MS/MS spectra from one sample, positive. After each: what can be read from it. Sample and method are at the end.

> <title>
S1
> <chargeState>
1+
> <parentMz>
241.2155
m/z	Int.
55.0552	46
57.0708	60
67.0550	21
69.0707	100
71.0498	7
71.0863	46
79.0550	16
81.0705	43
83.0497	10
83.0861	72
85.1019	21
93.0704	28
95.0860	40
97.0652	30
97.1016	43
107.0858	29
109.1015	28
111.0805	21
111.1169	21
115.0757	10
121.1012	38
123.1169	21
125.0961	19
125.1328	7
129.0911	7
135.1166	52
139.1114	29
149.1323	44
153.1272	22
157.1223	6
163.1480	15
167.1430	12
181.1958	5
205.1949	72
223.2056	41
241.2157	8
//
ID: Composition C15H29O2+; not identified further. It comes off at 36.3 min.
Assigned peaks: 55.0552 C4H7+; 57.0708 C4H9+; 67.0550 C5H7+; 69.0707 C5H9+; 71.0498 C4H7O+; 71.0863 C5H11+; 79.0550 C6H7+; 81.0705 C6H9+; 83.0497 C5H7O+; 83.0861 C6H11+; 85.1019 C6H13+; 93.0704 C7H9+; 95.0860 C7H11+; 97.0652 C6H9O+; 97.1016 C7H13+; 107.0858 C8H11+; 109.1015 C8H13+; 111.0805 C7H11O+; 111.1169 C8H15+; 115.0757 C6H11O2+; 121.1012 C9H13+; 123.1169 C9H15+; 125.0961 C8H13O+; 125.1328 C9H17+; 129.0911 C7H13O2+; 139.1114 C9H15O+; 153.1272 C10H17O+; 157.1223 C9H17O2+; 163.1480 C12H19+; 167.1430 C11H19O+; 181.1958 C13H25+; 205.1949 C15H25+; 223.2056 C15H27O+; 241.2157 C15H29O2+ precursor

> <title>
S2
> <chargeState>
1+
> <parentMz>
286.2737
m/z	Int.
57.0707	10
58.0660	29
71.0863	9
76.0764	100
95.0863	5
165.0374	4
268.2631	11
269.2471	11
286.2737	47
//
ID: Ion C17H36NO2+, likely [M+H]+ of C17H35NO2; structure open. It comes off at 35.1 min.
Assigned peaks: 57.0707 C4H9+; 58.0660 C3H8N+; 71.0863 C5H11+; 76.0764 C3H10NO+; 95.0863 C7H11+; 286.2737 C17H36NO2+ precursor
Structure candidates for C17H35NO2 [M+H]+, most likely first: N-(2-hydroxypropyl)tetradecanamide, CCCCCCCCCCCCCC(=O)NCC(C)O: 0.52; none of these: 0.48

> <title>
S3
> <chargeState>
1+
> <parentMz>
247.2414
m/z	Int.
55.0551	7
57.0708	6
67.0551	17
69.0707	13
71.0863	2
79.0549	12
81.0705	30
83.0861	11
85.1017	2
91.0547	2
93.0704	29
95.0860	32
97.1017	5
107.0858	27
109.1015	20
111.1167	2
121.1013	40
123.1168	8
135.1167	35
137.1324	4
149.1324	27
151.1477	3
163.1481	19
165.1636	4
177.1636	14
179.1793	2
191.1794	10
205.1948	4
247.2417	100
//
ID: Composition C18H31+; not identified further. It comes off at 36.4 min.
Assigned peaks: 55.0551 C4H7+; 57.0708 C4H9+; 67.0551 C5H7+; 69.0707 C5H9+; 71.0863 C5H11+; 79.0549 C6H7+; 81.0705 C6H9+; 83.0861 C6H11+; 85.1017 C6H13+; 91.0547 C7H7+; 93.0704 C7H9+; 95.0860 C7H11+; 97.1017 C7H13+; 107.0858 C8H11+; 109.1015 C8H13+; 111.1167 C8H15+; 121.1013 C9H13+; 123.1168 C9H15+; 135.1167 C10H15+; 137.1324 C10H17+; 149.1324 C11H17+; 151.1477 C11H19+; 163.1481 C12H19+; 165.1636 C12H21+; 177.1636 C13H21+; 179.1793 C13H23+; 191.1794 C14H23+; 205.1948 C15H25+; 247.2417 C18H31+ precursor

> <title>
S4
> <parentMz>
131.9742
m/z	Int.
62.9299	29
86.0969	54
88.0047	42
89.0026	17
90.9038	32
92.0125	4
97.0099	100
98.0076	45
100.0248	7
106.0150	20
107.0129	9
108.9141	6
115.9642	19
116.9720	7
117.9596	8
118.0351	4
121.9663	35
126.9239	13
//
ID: No confident match or formula. It comes off at 36.2 min.

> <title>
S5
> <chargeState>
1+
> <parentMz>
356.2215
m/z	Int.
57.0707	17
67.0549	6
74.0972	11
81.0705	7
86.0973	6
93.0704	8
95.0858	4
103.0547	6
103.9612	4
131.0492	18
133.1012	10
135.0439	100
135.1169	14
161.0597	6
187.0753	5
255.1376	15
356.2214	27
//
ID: Composition C22H30NO3+; not identified further. Class: Benzodioxoles. It comes off at 34.5 min.
Assigned peaks: 57.0707 C4H9+; 67.0549 C5H7+; 74.0972 C4H12N+; 81.0705 C6H9+; 86.0973 C5H12N+; 93.0704 C7H9+; 95.0858 C7H11+; 103.0547 C8H7+; 131.0492 C9H7O+; 133.1012 C10H13+; 135.0439 C8H7O2+; 135.1169 C10H15+; 161.0597 C10H9O2+; 187.0753 C12H11O2+; 356.2214 C22H30NO3+ precursor

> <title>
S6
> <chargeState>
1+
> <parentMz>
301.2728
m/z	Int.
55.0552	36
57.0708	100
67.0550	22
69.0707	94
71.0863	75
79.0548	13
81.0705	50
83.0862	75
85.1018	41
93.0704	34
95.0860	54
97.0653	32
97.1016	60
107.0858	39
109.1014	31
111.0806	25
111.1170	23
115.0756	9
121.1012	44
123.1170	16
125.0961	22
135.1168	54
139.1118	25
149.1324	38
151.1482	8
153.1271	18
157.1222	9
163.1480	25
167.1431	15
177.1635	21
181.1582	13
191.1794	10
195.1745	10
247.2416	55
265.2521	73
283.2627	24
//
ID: Ion C18H37O3+, likely [M+H]+ of C18H36O3; structure open. It comes off at 36.4 min.
Assigned peaks: 55.0552 C4H7+; 57.0708 C4H9+; 67.0550 C5H7+; 69.0707 C5H9+; 71.0863 C5H11+; 79.0548 C6H7+; 81.0705 C6H9+; 83.0862 C6H11+; 85.1018 C6H13+; 93.0704 C7H9+; 95.0860 C7H11+; 97.0653 C6H9O+; 97.1016 C7H13+; 107.0858 C8H11+; 109.1014 C8H13+; 111.0806 C7H11O+; 111.1170 C8H15+; 115.0756 C6H11O2+; 121.1012 C9H13+; 123.1170 C9H15+; 125.0961 C8H13O+; 135.1168 C10H15+; 139.1118 C9H15O+; 149.1324 C11H17+; 151.1482 C11H19+; 153.1271 C10H17O+; 157.1222 C9H17O2+; 163.1480 C12H19+
Structure candidates for C18H36O3 [M+H]+, most likely first: 18-hydroxyoctadecanoic acid, O=C(O)CCCCCCCCCCCCCCCCCO: 0.14; 10(S)-Hydroxyoctadecanoic acid, CCCCCCCCC(O)CCCCCCCCC(=O)O: 0.07; none of these: 0.79

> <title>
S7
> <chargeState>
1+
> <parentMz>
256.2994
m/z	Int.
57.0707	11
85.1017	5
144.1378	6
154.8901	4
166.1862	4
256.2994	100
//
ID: Composition C17H38N+; not identified further. It comes off at 35.6 min.
Assigned peaks: 57.0707 C4H9+; 85.1017 C6H13+; 256.2994 C17H38N+ precursor

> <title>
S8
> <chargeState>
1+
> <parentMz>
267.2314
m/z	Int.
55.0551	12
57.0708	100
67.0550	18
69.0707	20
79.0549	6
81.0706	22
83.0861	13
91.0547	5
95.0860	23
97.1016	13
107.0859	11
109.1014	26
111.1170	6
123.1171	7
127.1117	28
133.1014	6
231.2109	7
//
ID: Composition C17H31O2+; not identified further. It comes off at 35.5 min.
Assigned peaks: 55.0551 C4H7+; 57.0708 C4H9+; 67.0550 C5H7+; 69.0707 C5H9+; 79.0549 C6H7+; 81.0706 C6H9+; 83.0861 C6H11+; 91.0547 C7H7+; 95.0860 C7H11+; 97.1016 C7H13+; 107.0859 C8H11+; 109.1014 C8H13+; 111.1170 C8H15+; 123.1171 C9H15+; 127.1117 C8H15O+; 133.1014 C10H13+; 231.2109 C17H27+
Structure candidates for C17H32O3 [M+H-H2O]+, most likely first: 10-oxoheptadecanoic acid, CCCCCCCC(=O)CCCCCCCCC(=O)O (in silico): 0.13; 13-oxoheptadecanoic acid, CCCCC(=O)CCCCCCCCCCCC(=O)O: 0.04; none of these: 0.83

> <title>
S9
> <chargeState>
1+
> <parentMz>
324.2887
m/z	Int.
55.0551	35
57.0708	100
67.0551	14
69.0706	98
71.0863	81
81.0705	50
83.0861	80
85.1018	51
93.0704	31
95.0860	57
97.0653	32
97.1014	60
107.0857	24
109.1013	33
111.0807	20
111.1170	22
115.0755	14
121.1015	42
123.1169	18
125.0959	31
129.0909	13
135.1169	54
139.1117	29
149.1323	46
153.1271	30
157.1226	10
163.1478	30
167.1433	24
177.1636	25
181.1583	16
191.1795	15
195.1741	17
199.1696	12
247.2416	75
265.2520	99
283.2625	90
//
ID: Composition C20H38NO2+; not identified further. It comes off at 36.3 min.
Assigned peaks: 55.0551 C4H7+; 57.0708 C4H9+; 67.0551 C5H7+; 69.0706 C5H9+; 71.0863 C5H11+; 81.0705 C6H9+; 83.0861 C6H11+; 85.1018 C6H13+; 93.0704 C7H9+; 95.0860 C7H11+; 97.0653 C6H9O+; 97.1014 C7H13+; 107.0857 C8H11+; 109.1013 C8H13+; 111.0807 C7H11O+; 111.1170 C8H15+; 115.0755 C6H11O2+; 121.1015 C9H13+; 123.1169 C9H15+; 125.0959 C8H13O+; 129.0909 C7H13O2+; 135.1169 C10H15+; 139.1117 C9H15O+; 149.1323 C11H17+; 153.1271 C10H17O+; 157.1226 C9H17O2+; 163.1478 C12H19+; 167.1433 C11H19O+; 177.1636 C13H21+; 181.1583 C12H21O+; 191.1795 C14H23+; 195.1741 C13H23O+; 199.1696 C12H23O2+

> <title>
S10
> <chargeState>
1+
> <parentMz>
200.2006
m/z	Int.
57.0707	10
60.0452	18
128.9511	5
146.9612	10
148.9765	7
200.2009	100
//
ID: Ion C12H26NO+, likely [M+H]+ of C12H25NO; structure open. It comes off at 35.0 min.
Assigned peaks: 57.0707 C4H9+; 60.0452 C2H6NO+; 200.2009 C12H26NO+ precursor
Structure candidates for C12H25NO [M+H]+, most likely first: N-decylacetamide, CCCCCCCCCCNC(C)=O: 0.28; N-(8-methylnonyl)acetamide, CC(=O)NCCCCCCCC(C)C: 0.20; N-[(7S)-7-methylnonyl]acetamide, CCC(C)CCCCCCNC(C)=O: 0.05; none of these: 0.47

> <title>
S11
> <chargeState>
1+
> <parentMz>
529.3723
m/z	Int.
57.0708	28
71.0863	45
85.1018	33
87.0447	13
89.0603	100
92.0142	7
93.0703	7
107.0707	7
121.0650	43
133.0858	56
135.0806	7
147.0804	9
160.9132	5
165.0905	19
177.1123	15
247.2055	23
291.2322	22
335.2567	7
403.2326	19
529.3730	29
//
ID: Ion C29H53O8+, likely [M+H]+ of C29H52O8; structure open. Class: Phenol ethers. It comes off at 36.5 min.
Assigned peaks: 57.0708 C4H9+; 71.0863 C5H11+; 85.1018 C6H13+; 87.0447 C4H7O2+; 93.0703 C7H9+; 107.0707 C4H11O3+; 121.0650 C8H9O+; 135.0806 C9H11O+; 147.0804 C10H11O+; 165.0905 C10H13O2+; 247.2055 C17H27O+; 291.2322 C19H31O2+; 403.2326 C20H35O8+; 529.3730 C29H53O8+ precursor
Structure candidates for C29H52O8 [M+H]+, most likely first: CCCCCCCCCc1ccc(OCCOCCOCCOCCOCCOCCOCCO)cc1: 0.43; CCCCCCC(C)(C)c1ccc(OCCOCCOCCOCCOCCOCCOCCO)cc1: 0.05; CCCCCCCCCc1ccccc1OCCOCCOCCOCCOCCOCCOCCO: 0.03; none of these: 0.49

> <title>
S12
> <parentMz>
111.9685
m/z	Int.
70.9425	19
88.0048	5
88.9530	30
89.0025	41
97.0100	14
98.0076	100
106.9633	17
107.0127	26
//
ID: Unassigned. It comes off at 34.6 min.

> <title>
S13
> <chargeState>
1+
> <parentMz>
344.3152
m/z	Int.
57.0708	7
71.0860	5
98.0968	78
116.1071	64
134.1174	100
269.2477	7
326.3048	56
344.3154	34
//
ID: Ion C20H42NO3+, likely [M+H]+ of C20H41NO3; structure open. Class: Fatty Acyls. It comes off at 36.5 min.
Assigned peaks: 57.0708 C4H9+; 71.0860 C5H11+; 98.0968 C6H12N+; 116.1071 C6H14NO+; 134.1174 C6H16NO2+; 269.2477 C17H33O2+; 344.3154 C20H42NO3+ precursor
Structure candidates for C20H41NO3 [M+H]+, most likely first: N,N-bis(2-hydroxypropyl)tetradecanamide, CCCCCCCCCCCCCC(=O)N(CC(C)O)CC(C)O: 0.48; none of these: 0.52

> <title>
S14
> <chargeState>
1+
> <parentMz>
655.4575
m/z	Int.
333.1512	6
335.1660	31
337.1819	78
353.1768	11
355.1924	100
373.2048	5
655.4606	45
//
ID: Not annotated. It comes off at 36.3 min.

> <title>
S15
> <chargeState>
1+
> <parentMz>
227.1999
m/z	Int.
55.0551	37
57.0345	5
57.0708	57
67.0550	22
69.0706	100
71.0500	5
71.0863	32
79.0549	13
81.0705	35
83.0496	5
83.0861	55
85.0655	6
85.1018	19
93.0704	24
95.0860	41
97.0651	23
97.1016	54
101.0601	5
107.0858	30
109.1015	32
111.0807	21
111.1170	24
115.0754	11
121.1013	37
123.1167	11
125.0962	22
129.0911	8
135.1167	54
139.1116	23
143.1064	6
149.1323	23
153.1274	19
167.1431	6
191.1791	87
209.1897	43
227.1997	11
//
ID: Composition C14H27O2+; not identified further. It comes off at 36.3 min.
Assigned peaks: 55.0551 C4H7+; 57.0345 C3H5O+; 57.0708 C4H9+; 67.0550 C5H7+; 69.0706 C5H9+; 71.0500 C4H7O+; 71.0863 C5H11+; 79.0549 C6H7+; 81.0705 C6H9+; 83.0496 C5H7O+; 83.0861 C6H11+; 85.0655 C5H9O+; 85.1018 C6H13+; 93.0704 C7H9+; 95.0860 C7H11+; 97.0651 C6H9O+; 97.1016 C7H13+; 101.0601 C5H9O2+; 107.0858 C8H11+; 109.1015 C8H13+; 111.0807 C7H11O+; 111.1170 C8H15+; 115.0754 C6H11O2+; 121.1013 C9H13+; 123.1167 C9H15+; 125.0962 C8H13O+; 129.0911 C7H13O2+; 139.1116 C9H15O+; 143.1064 C8H15O2+; 149.1323 C11H17+; 153.1274 C10H17O+; 167.1431 C11H19O+; 191.1791 C14H23+; 209.1897 C14H25O+; 227.1997 C14H27O2+ precursor

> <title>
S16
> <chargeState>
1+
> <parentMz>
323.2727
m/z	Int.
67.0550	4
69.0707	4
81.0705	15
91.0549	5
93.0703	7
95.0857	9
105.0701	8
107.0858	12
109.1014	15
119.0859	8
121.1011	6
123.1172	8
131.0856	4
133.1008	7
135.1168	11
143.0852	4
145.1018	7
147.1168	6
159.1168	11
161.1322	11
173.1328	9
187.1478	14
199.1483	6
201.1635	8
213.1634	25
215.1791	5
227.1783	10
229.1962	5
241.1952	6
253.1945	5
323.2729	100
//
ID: Composition C24H35+; not identified further. It comes off at 35.7 min.
Assigned peaks: 67.0550 C5H7+; 69.0707 C5H9+; 81.0705 C6H9+; 91.0549 C7H7+; 93.0703 C7H9+; 95.0857 C7H11+; 105.0701 C8H9+; 107.0858 C8H11+; 109.1014 C8H13+; 119.0859 C9H11+; 121.1011 C9H13+; 123.1172 C9H15+; 131.0856 C10H11+; 133.1008 C10H13+; 135.1168 C10H15+; 143.0852 C11H11+; 145.1018 C11H13+; 147.1168 C11H15+; 159.1168 C12H15+; 161.1322 C12H17+; 173.1328 C13H17+; 187.1478 C14H19+; 199.1483 C15H19+; 201.1635 C15H21+; 213.1634 C16H21+; 215.1791 C16H23+; 229.1962 C17H25+; 241.1952 C18H25+; 323.2729 C24H35+ precursor

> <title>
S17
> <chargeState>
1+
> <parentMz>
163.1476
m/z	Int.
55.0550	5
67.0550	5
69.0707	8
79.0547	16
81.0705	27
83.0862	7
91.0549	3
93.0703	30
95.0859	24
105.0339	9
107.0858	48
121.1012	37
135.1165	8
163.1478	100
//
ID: Composition C12H19+; not identified further. Possibly formed in the source. It comes off at 36.3 min.
Assigned peaks: 55.0550 C4H7+; 67.0550 C5H7+; 69.0707 C5H9+; 79.0547 C6H7+; 81.0705 C6H9+; 83.0862 C6H11+; 91.0549 C7H7+; 93.0703 C7H9+; 95.0859 C7H11+; 107.0858 C8H11+; 121.1012 C9H13+; 135.1165 C10H15+; 163.1478 C12H19+ precursor

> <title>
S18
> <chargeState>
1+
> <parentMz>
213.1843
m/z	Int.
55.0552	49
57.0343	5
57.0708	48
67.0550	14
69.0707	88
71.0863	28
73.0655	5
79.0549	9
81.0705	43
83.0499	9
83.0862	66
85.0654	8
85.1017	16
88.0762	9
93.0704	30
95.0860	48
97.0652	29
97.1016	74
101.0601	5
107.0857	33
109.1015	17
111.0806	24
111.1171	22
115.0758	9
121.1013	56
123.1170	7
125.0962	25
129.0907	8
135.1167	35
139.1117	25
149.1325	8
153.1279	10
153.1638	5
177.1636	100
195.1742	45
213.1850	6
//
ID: Composition C13H25O2+; not identified further. It comes off at 36.4 min.
Assigned peaks: 55.0552 C4H7+; 57.0343 C3H5O+; 57.0708 C4H9+; 67.0550 C5H7+; 69.0707 C5H9+; 71.0863 C5H11+; 73.0655 C4H9O+; 79.0549 C6H7+; 81.0705 C6H9+; 83.0499 C5H7O+; 83.0862 C6H11+; 85.0654 C5H9O+; 85.1017 C6H13+; 93.0704 C7H9+; 95.0860 C7H11+; 97.0652 C6H9O+; 97.1016 C7H13+; 101.0601 C5H9O2+; 107.0857 C8H11+; 109.1015 C8H13+; 111.0806 C7H11O+; 111.1171 C8H15+; 115.0758 C6H11O2+; 123.1170 C9H15+; 125.0962 C8H13O+; 129.0907 C7H13O2+; 135.1167 C10H15+; 139.1117 C9H15O+; 149.1325 C11H17+; 153.1279 C10H17O+; 153.1638 C11H21+; 177.1636 C13H21+; 195.1742 C13H23O+; 213.1850 C13H25O2+ precursor
Structure candidates, most likely first: 13-Hydroxytridecanoic acid, O=C(O)CCCCCCCCCCCCO as [M+H-H2O]+: 0.04; delta-Tridecalactone, CCCCCCCCC1CCCC(=O)O1 as [M+H]+: 0.04; 8-hydroxytridecanoic acid, CCCCCC(O)CCCCCCC(=O)O as [M+H-H2O]+: 0.03; none of these: 0.89

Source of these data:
Instrument: Q Exactive
Method: iterative inclusion list acquisition
Material: sewage sludge
Study: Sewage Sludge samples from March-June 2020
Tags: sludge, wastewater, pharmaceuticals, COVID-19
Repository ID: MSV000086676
